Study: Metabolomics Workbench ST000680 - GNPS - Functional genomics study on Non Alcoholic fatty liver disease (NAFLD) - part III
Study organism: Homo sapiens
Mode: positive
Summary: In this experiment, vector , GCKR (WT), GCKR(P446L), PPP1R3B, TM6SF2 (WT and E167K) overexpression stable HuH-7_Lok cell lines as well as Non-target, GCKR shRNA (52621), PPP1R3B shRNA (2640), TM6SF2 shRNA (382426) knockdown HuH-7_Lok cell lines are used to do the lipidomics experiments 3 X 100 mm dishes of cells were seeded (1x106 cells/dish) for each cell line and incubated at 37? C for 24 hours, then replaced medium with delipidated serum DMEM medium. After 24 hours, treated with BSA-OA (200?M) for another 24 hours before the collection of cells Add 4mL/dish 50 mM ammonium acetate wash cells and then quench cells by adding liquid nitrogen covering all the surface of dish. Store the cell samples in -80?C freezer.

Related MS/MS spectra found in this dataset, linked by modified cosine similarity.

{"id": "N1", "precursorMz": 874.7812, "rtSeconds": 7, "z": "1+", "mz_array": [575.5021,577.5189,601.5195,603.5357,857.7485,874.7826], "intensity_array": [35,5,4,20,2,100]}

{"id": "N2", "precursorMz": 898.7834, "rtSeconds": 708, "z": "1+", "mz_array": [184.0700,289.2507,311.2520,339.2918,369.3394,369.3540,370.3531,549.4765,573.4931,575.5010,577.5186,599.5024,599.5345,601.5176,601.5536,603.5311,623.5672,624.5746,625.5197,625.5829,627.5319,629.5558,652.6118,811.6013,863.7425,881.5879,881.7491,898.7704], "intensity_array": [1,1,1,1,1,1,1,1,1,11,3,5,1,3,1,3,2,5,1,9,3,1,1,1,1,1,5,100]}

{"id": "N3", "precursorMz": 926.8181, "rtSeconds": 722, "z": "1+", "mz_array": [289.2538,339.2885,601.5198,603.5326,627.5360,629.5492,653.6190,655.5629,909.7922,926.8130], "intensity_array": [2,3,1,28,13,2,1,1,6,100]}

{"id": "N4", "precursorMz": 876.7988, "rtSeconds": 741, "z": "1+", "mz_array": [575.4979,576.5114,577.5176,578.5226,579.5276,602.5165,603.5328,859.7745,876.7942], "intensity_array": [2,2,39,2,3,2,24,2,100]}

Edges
N1 to N4: +2.0175, +H2
N1 to N3: +52.0369, +C4H4
N2 to N3: +28.0347, +C2H4

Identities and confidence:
N1: triacylglycerol; TG 52:3; C55H100O6; [M+NH4]+. Only the total of carbons and double bonds is known.
N4: triacylglycerol; TG 52:2; C55H102O6; [M+NH4]+. Only the total of carbons and double bonds is known.
N3: Fragment formulas: 627.5360 C41H71O4+, 603.5326 C39H71O4+. [M+NH4]+ of TG 56:5, C59H104O6 (rule-based lipid annotation).
N2: Composition C57H104NO6+; not identified further.
